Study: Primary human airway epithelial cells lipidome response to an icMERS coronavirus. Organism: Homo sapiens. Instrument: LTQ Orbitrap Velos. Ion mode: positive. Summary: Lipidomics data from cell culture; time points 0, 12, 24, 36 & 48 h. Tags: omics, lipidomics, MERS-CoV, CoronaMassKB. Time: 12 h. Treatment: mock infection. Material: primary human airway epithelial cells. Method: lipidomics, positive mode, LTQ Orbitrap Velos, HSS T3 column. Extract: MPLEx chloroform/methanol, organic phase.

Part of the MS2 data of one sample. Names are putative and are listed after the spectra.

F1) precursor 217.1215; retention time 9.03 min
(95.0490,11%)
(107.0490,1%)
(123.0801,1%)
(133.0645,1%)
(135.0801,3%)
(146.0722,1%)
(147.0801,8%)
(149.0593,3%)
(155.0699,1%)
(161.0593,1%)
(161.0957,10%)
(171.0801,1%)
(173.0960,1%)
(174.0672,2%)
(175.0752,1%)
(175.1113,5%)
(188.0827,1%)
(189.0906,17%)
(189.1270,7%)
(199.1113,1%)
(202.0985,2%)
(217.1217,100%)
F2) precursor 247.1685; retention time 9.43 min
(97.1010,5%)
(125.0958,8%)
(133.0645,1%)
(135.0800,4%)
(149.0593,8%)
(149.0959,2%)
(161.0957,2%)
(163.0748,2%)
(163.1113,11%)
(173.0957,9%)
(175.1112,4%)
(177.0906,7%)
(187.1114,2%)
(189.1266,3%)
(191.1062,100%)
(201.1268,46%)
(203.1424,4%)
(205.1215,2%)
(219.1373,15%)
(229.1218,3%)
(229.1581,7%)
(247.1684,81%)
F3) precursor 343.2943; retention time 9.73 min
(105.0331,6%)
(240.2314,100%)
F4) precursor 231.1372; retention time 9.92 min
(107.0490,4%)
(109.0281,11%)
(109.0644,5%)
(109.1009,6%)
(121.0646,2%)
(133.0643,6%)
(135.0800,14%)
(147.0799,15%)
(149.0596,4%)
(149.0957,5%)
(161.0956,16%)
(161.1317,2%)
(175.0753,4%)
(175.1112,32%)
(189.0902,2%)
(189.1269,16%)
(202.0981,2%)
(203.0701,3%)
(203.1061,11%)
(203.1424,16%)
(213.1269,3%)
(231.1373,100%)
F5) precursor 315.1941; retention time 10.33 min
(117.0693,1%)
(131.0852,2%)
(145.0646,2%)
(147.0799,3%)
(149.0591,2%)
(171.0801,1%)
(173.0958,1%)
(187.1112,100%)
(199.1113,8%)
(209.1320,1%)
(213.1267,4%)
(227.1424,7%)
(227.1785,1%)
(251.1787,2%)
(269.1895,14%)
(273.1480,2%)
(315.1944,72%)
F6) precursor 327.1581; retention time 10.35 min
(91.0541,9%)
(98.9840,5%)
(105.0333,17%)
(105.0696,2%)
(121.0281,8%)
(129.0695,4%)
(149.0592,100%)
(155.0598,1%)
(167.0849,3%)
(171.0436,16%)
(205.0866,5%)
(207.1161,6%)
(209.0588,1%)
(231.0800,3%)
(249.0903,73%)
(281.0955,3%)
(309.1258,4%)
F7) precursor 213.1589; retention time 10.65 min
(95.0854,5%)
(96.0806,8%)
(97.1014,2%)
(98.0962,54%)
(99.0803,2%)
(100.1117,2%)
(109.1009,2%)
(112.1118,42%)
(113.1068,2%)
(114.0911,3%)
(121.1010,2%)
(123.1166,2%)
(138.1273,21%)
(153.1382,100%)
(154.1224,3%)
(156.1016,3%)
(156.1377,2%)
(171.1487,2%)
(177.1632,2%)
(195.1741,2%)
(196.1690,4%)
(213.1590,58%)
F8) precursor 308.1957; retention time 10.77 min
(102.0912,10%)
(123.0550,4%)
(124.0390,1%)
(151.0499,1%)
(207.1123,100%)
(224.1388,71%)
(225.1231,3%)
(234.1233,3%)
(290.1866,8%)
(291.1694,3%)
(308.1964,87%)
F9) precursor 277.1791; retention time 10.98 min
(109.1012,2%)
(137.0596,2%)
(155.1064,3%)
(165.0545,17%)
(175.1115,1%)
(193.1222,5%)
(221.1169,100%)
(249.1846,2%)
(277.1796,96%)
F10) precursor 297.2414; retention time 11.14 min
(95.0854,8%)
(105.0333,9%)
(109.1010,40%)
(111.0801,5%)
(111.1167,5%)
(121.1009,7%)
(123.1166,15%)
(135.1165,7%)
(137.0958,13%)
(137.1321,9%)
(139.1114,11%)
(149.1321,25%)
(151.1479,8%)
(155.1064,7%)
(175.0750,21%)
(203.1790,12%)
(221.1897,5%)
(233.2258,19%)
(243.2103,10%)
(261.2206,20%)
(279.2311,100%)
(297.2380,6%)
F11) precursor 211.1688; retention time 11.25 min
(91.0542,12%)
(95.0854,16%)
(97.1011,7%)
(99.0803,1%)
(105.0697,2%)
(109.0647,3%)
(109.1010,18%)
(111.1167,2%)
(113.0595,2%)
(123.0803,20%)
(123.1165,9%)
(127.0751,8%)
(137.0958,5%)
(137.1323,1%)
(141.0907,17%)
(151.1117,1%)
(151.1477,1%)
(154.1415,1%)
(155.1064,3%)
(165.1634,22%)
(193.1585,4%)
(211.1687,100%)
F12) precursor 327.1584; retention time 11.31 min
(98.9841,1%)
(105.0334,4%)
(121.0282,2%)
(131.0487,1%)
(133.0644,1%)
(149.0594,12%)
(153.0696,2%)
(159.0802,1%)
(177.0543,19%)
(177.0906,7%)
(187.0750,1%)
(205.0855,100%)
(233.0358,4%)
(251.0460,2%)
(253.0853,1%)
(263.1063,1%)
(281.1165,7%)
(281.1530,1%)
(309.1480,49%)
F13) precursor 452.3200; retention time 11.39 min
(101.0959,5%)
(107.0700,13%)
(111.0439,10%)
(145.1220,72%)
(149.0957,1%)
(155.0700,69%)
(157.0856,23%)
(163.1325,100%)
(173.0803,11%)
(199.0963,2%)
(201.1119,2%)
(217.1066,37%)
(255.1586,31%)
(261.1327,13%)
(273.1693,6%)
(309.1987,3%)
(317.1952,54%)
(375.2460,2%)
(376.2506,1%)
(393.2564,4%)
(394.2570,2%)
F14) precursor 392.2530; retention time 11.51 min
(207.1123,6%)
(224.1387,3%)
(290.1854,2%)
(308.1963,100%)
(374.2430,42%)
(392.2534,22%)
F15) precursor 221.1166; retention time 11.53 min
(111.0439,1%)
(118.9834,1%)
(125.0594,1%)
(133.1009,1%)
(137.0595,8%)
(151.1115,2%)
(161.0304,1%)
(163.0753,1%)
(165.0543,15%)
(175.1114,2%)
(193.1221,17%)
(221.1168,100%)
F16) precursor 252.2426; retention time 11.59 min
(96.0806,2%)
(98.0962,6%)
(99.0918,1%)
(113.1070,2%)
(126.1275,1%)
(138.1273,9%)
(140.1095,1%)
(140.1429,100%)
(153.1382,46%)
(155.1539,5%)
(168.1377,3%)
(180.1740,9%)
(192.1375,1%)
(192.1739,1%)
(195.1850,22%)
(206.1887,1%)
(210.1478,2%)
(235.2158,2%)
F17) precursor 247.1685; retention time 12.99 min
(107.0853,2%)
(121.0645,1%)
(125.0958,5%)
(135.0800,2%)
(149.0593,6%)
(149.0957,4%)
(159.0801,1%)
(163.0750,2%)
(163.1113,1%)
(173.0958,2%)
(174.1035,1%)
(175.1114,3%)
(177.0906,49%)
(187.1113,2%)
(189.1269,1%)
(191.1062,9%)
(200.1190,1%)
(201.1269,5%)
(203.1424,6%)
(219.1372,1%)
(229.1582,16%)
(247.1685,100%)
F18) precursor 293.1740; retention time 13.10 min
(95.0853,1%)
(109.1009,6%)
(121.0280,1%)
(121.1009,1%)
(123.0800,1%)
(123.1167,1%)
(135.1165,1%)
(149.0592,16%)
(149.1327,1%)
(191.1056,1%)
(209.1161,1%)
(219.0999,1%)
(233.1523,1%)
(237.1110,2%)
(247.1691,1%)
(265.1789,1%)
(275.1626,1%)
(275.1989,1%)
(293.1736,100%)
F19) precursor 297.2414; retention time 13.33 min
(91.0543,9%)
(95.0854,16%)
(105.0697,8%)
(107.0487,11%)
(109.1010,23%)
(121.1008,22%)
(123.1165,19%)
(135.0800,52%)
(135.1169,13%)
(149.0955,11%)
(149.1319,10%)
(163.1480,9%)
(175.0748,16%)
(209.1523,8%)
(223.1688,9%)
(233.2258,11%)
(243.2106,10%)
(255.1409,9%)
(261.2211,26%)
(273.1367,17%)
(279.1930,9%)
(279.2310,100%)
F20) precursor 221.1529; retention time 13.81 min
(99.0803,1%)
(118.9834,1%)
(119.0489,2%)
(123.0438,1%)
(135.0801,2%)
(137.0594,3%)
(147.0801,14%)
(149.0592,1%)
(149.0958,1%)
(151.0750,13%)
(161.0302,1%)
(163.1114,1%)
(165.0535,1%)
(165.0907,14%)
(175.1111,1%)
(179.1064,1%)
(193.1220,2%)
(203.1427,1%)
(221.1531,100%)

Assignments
F1 (217.1215): Ion formula C14H17O2+; adduct and structure open.
Peaks:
- 95.0490: C6H7O+ (loss of C8H10O)
- 107.0490: C7H7O+ (loss of C7H10O)
- 123.0801: C8H11O+ (loss of C6H6O)
- 133.0645: C9H9O+ (loss of C5H8O)
- 135.0801: C9H11O+ (loss of C5H6O)
- 147.0801: C10H11O+ (loss of C4H6O)
- 149.0593: C9H9O2+ (loss of C5H8)
- 161.0593: C10H9O2+ (loss of C4H8)
- 161.0957: C11H13O+ (loss of C3H4O)
- 171.0801: C12H11O+ (loss of C2H6O)
- 173.0960: C12H13O+ (loss of C2H4O)
- 174.0672: C11H10O2+•
- 175.1113: C12H15O+ (loss of C2H2O)
- 189.0906: C12H13O2+ (loss of C2H4)
- 189.1270: C13H17O+ (loss of CO)
- 199.1113: C14H15O+ (loss of H2O)
- 217.1217: C14H17O2+ precursor
F2 (247.1685): Ion formula C16H23O2+; adduct and structure open.
Peaks:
- 97.1010: C7H13+ (loss of C9H10O2)
- 125.0958: C8H13O+ (loss of C8H10O)
- 135.0800: C9H11O+ (loss of C7H12O)
- 149.0593: C9H9O2+ (loss of C7H14)
- 163.1113: C11H15O+ (loss of C5H8O)
- 173.0957: C12H13O+ (loss of C4H10O)
- 177.0906: C11H13O2+ (loss of C5H10)
- 191.1062: C12H15O2+ (loss of C4H8)
- 201.1268: C14H17O+ (loss of C2H6O)
- 203.1424: C14H19O+ (loss of C2H4O)
- 219.1373: C14H19O2+ (loss of C2H4)
- 229.1581: C16H21O+ (loss of H2O)
- 247.1684: C16H23O2+ precursor
F3 (343.2943): Ion formula C19H39N2O3+; adduct and structure open.
Peaks:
- 105.0331: C7H5O+
- 240.2314: C15H30NO+ (loss of C4H9NO2)
F4 (231.1372): Ion formula C15H19O2+; adduct and structure open.
Peaks:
- 107.0490: C7H7O+ (loss of C8H12O)
- 109.0281: C6H5O2+ (loss of C9H14)
- 109.0644: C7H9O+ (loss of C8H10O)
- 109.1009: C8H13+ (loss of C7H6O2)
- 121.0646: C8H9O+ (loss of C7H10O)
- 133.0643: C9H9O+ (loss of C6H10O)
- 135.0800: C9H11O+ (loss of C6H8O)
- 147.0799: C10H11O+ (loss of C5H8O)
- 149.0596: C9H9O2+ (loss of C6H10)
- 149.0957: C10H13O+ (loss of C5H6O)
- 161.0956: C11H13O+ (loss of C4H6O)
- 161.1317: C12H17+ (loss of C3H2O2)
- 175.0753: C11H11O2+ (loss of C4H8)
- 175.1112: C12H15O+ (loss of C3H4O)
- 189.0902: C12H13O2+ (loss of C3H6)
- 189.1269: C13H17O+ (loss of C2H2O)
- 203.1061: C13H15O2+ (loss of C2H4)
- 203.1424: C14H19O+ (loss of CO)
- 213.1269: C15H17O+ (loss of H2O)
- 231.1373: C15H19O2+ precursor
F5 (315.1941): Level 2: 1,4a-dimethyl-9-oxo-7-propan-2-yl-3,4,10,10a-tetrahydro-2H-phenanthrene-1-carboxylic acid | C20H26O3 | [M+H]+ | CC(C)c1ccc2c(c1)C(=O)CC1C(C)(C(=O)O)CCCC21C.
Peaks:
- 131.0852: C10H11+ (loss of C10H16O3)
- 145.0646: C10H9O+ (loss of C10H18O2)
- 147.0799: C10H11O+ (loss of C10H16O2)
- 171.0801: C12H11O+ (loss of C8H16O2)
- 173.0958: C12H13O+ (loss of C8H14O2)
- 187.1112: C13H15O+ (loss of C7H12O2)
- 199.1113: C14H15O+ (loss of C6H12O2)
- 209.1320: C16H17+ (loss of C4H10O3)
- 213.1267: C15H17O+ (loss of C5H10O2)
- 227.1424: C16H19O+ (loss of C4H8O2)
- 227.1785: C17H23+ (loss of C3H4O3)
- 251.1787: C19H23+ (loss of CH2O2 + H2O)
- 269.1895: C19H25O+ (loss of CH2O2)
- 273.1480: C17H21O3+ (loss of C3H6)
- 315.1944: C20H27O3+ precursor
F6 (327.1581): C20H23O4+; most likely C20H22O4 as [M+H]+. No structure assigned.
Peaks:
- 91.0541: C7H7+
- 105.0333: C7H5O+
- 121.0281: C7H5O2+
- 129.0695: C10H9+ (loss of C10H14O4)
- 149.0592: C9H9O2+ (loss of C11H14O2)
- 171.0436: C11H7O2+ (loss of C9H16O2)
- 207.1161: C16H15+ (loss of C4H8O4)
- 249.0903: C17H13O2+ (loss of C3H10O2)
F7 (213.1589): C11H21N2O2+; most likely C11H20N2O2 as [M+H]+. No structure assigned.
Peaks:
- 95.0854: C7H11+ (loss of C4H10N2O2)
- 96.0806: C6H10N+ (loss of C5H11NO2)
- 98.0962: C6H12N+ (loss of C5H9NO2)
- 112.1118: C7H14N+ (loss of C4H7NO2)
- 138.1273: C9H16N+ (loss of C2H5NO2)
- 153.1382: C9H17N2+ (loss of C2H4O2)
- 213.1590: C11H21N2O2+ precursor
F8 (308.1957): C16H26N3O3+; most likely C16H25N3O3 as [M+H]+. No structure assigned.
Peaks:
- 102.0912: C5H12NO+
- 123.0550: C6H7N2O+ (loss of C10H19NO2)
- 207.1123: C11H15N2O2+ (loss of C5H11NO)
- 224.1388: C11H18N3O2+ (loss of C5H8O)
- 290.1866: C16H24N3O2+ (loss of H2O)
- 308.1964: C16H26N3O3+ precursor
F9 (277.1791): Ion formula C17H25O3+; adduct and structure open.
Peaks:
- 165.0545: C9H9O3+ (loss of C8H16)
- 193.1222: C12H17O2+ (loss of C5H8O)
- 221.1169: C13H17O3+ (loss of C4H8)
- 277.1796: C17H25O3+ precursor
F10 (297.2414): Ion formula C18H33O3+; adduct and structure open.
Peaks:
- 95.0854: C7H11+
- 105.0333: C7H5O+ (loss of C11H28O2)
- 109.1010: C8H13+ (loss of C10H20O3)
- 111.0801: C7H11O+ (loss of C11H22O2)
- 111.1167: C8H15+ (loss of C10H18O3)
- 121.1009: C9H13+ (loss of C9H20O3)
- 123.1166: C9H15+ (loss of C9H18O3)
- 135.1165: C10H15+ (loss of C8H18O3)
- 137.0958: C9H13O+ (loss of C9H20O2)
- 137.1321: C10H17+ (loss of C8H16O3)
- 139.1114: C9H15O+ (loss of C9H18O2)
- 149.1321: C11H17+ (loss of C7H16O3)
- 151.1479: C11H19+ (loss of C7H14O3)
- 155.1064: C9H15O2+ (loss of C9H18O)
- 203.1790: C15H23+ (loss of C3H10O3)
- 221.1897: C15H25O+ (loss of C3H8O2)
- 233.2258: C17H29+ (loss of CH2O2 + H2O)
- 243.2103: C18H27+ (loss of 3 H2O)
- 261.2206: C18H29O+ (loss of 2 H2O)
- 279.2311: C18H31O2+ (loss of H2O)
F11 (211.1688): C13H23O2+; most likely C13H22O2 as [M+H]+. No structure assigned.
Peaks:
- 91.0542: C7H7+ (loss of C6H16O2)
- 95.0854: C7H11+ (loss of C6H12O2)
- 97.1011: C7H13+ (loss of C6H10O2)
- 99.0803: C6H11O+ (loss of C7H12O)
- 105.0697: C8H9+ (loss of C5H14O2)
- 109.0647: C7H9O+ (loss of C6H14O)
- 109.1010: C8H13+ (loss of C5H10O2)
- 111.1167: C8H15+ (loss of C5H8O2)
- 113.0595: C6H9O2+ (loss of C7H14)
- 123.0803: C8H11O+ (loss of C5H12O)
- 123.1165: C9H15+ (loss of C4H8O2)
- 127.0751: C7H11O2+ (loss of C6H12)
- 137.0958: C9H13O+ (loss of C4H10O)
- 137.1323: C10H17+ (loss of C3H6O2)
- 141.0907: C8H13O2+ (loss of C5H10)
- 151.1117: C10H15O+ (loss of C3H8O)
- 151.1477: C11H19+ (loss of C2H4O2)
- 155.1064: C9H15O2+ (loss of C4H8)
- 165.1634: C12H21+ (loss of CH2O2)
- 193.1585: C13H21O+ (loss of H2O)
- 211.1687: C13H23O2+ precursor
Structure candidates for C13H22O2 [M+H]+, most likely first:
- 2-heptyl-3,4-dimethyl-2H-furan-5-one, CCCCCCCC1OC(=O)C(C)=C1C 0.18
- 5-methyl-3-(5-methylheptyl)furan-2(5H)-one, CCC(C)CCCCC1=CC(C)OC1=O 0.07
- none of these 0.75
F12 (327.1584): Ion formula C20H23O4+; adduct and structure open. Likely class: Organooxygen compounds.
Peaks:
- 149.0594: C9H9O2+ (loss of C11H14O2)
- 177.0543: C10H9O3+ (loss of C10H14O)
- 177.0906: C11H13O2+ (loss of C9H10O2)
- 205.0855: C12H13O3+ (loss of C8H10O)
- 281.1165: C18H17O3+ (loss of C2H6O)
- 309.1480: C20H21O3+ (loss of H2O)
F13 (452.3200): [M+NH4]+ of C22H42O8: Bis[2-(2-butoxyethoxy)ethyl] hexandioate, CCCCOCCOCCOC(=O)CCCCC(=O)OCCOCCOCCCC, or an isomer much like it.
Peaks:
- 101.0959: C6H13O+
- 107.0700: C4H11O3+
- 111.0439: C6H7O2+
- 145.1220: C8H17O2+
- 155.0700: C8H11O3+
- 157.0856: C8H13O3+
- 163.1325: C8H19O3+
- 173.0803: C8H13O4+
- 217.1066: C10H17O5+
Structure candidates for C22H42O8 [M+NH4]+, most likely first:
- Bis[2-(2-butoxyethoxy)ethyl] hexandioate, CCCCOCCOCCOC(=O)CCCCC(=O)OCCOCCOCCCC 0.36
- bis[2-[2-(2-methylpropoxy)ethoxy]ethyl] hexanedioate, CC(C)COCCOCCOC(=O)CCCCC(=O)OCCOCCOCC(C)C 0.07
- bis[2-(2-butoxyethoxy)ethyl] 3-methylpentanedioate, CCCCOCCOCCOC(=O)CC(C)CC(=O)OCCOCCOCCCC 0.03
- none of these 0.54
F14 (392.2530): C21H34N3O4+; most likely C21H33N3O4 as [M+H]+. No structure assigned. Likely class: Benzene and substituted derivatives.
Peaks:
- 207.1123: C11H15N2O2+ (loss of C10H19NO2)
- 308.1963: C16H26N3O3+ (loss of C5H8O)
- 374.2430: C21H32N3O3+ (loss of H2O)
- 392.2534: C21H34N3O4+ precursor
Structure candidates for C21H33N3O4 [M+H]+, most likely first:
- CC(C)(C)C(=O)Nc1cc(NC(=O)C(C)(C)C)c(O)c(NC(=O)C(C)(C)C)c1 (in silico) 0.04
- CC(C)CC(=O)Nc1cc(NC(=O)CC(C)C)c(O)c(NC(=O)CC(C)C)c1 (in silico) 0.04
- CCCCC(=O)Nc1cc(NC(=O)CCCC)c(O)c(NC(=O)CCCC)c1 (in silico) 0.03
- none of these 0.89
F15 (221.1166): Ion formula C13H17O3+; adduct and structure open.
Peaks:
- 125.0594: C7H9O2+ (loss of C6H8O)
- 133.1009: C10H13+ (loss of C3H4O3)
- 137.0595: C8H9O2+ (loss of C5H8O)
- 151.1115: C10H15O+ (loss of C3H2O2)
- 165.0543: C9H9O3+ (loss of C4H8)
- 175.1114: C12H15O+ (loss of CH2O2)
- 193.1221: C12H17O2+ (loss of CO)
- 221.1168: C13H17O3+ precursor
F16 (252.2426): C15H30N3+; most likely C15H29N3 as [M+H]+. No structure assigned.
Peaks:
- 98.0962: C6H12N+ (loss of C9H18N2)
- 138.1273: C9H16N+ (loss of C6H14N2)
- 140.1429: C9H18N+ (loss of C6H12N2)
- 153.1382: C9H17N2+ (loss of C6H13N)
- 155.1539: C9H19N2+ (loss of C6H11N)
- 180.1740: C12H22N+ (loss of C3H8N2)
- 195.1850: C12H23N2+ (loss of C3H7N)
F17 (247.1685): Ion formula C16H23O2+; adduct and structure open.
Peaks:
- 125.0958: C8H13O+ (loss of C8H10O)
- 149.0593: C9H9O2+ (loss of C7H14)
- 149.0957: C10H13O+ (loss of C6H10O)
- 173.0958: C12H13O+ (loss of C4H10O)
- 175.1114: C12H15O+ (loss of C4H8O)
- 177.0906: C11H13O2+ (loss of C5H10)
- 191.1062: C12H15O2+ (loss of C4H8)
- 201.1269: C14H17O+ (loss of C2H6O)
- 203.1424: C14H19O+ (loss of C2H4O)
- 229.1582: C16H21O+ (loss of H2O)
- 247.1685: C16H23O2+ precursor
F18 (293.1740): Ion formula C17H25O4+; adduct and structure open.
Peaks:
- 109.1009: C8H13+ (loss of C9H12O4)
- 121.0280: C7H5O2+ (loss of C10H20O2)
- 121.1009: C9H13+ (loss of C8H12O4)
- 123.0800: C8H11O+ (loss of C9H14O3)
- 123.1167: C9H15+ (loss of C8H10O4)
- 149.0592: C9H9O2+ (loss of C8H16O2)
- 191.1056: C12H15O2+ (loss of C5H10O2)
- 209.1161: C12H17O3+ (loss of C5H8O)
- 233.1523: C15H21O2+ (loss of C2H4O2)
- 237.1110: C13H17O4+ (loss of C4H8)
- 247.1691: C16H23O2+ (loss of CH2O2)
- 265.1789: C16H25O3+ (loss of CO)
- 275.1626: C17H23O3+ (loss of H2O)
- 293.1736: C17H25O4+ precursor
F19 (297.2414): Ion formula C18H33O3+; adduct and structure open.
Peaks:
- 91.0543: C7H7+
- 95.0854: C7H11+
- 105.0697: C8H9+ (loss of C10H24O3)
- 107.0487: C7H7O+ (loss of C11H26O2)
- 109.1010: C8H13+ (loss of C10H20O3)
- 121.1008: C9H13+ (loss of C9H20O3)
- 123.1165: C9H15+ (loss of C9H18O3)
- 135.0800: C9H11O+ (loss of C9H22O2)
- 135.1169: C10H15+ (loss of C8H18O3)
- 149.0955: C10H13O+ (loss of C8H20O2)
- 149.1319: C11H17+ (loss of C7H16O3)
- 163.1480: C12H19+ (loss of C6H14O3)
- 209.1523: C13H21O2+ (loss of C5H12O)
- 223.1688: C14H23O2+ (loss of C4H10O)
- 233.2258: C17H29+ (loss of CH2O2 + H2O)
- 243.2106: C18H27+ (loss of 3 H2O)
- 261.2211: C18H29O+ (loss of 2 H2O)
- 279.2310: C18H31O2+ (loss of H2O)
F20 (221.1529): Ion formula C14H21O2+; adduct and structure open. Likely class: Organooxygen compounds.
Peaks:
- 99.0803: C6H11O+ (loss of C8H10O)
- 119.0489: C8H7O+ (loss of C6H14O)
- 123.0438: C7H7O2+ (loss of C7H14)
- 135.0801: C9H11O+ (loss of C5H10O)
- 137.0594: C8H9O2+ (loss of C6H12)
- 147.0801: C10H11O+ (loss of C4H10O)
- 149.0592: C9H9O2+ (loss of C5H12)
- 149.0958: C10H13O+ (loss of C4H8O)
- 151.0750: C9H11O2+ (loss of C5H10)
- 163.1114: C11H15O+ (loss of C3H6O)
- 165.0907: C10H13O2+ (loss of C4H8)
- 175.1111: C12H15O+ (loss of C2H6O)
- 179.1064: C11H15O2+ (loss of C3H6)
- 193.1220: C12H17O2+ (loss of C2H4)
- 203.1427: C14H19O+ (loss of H2O)
- 221.1531: C14H21O2+ precursor
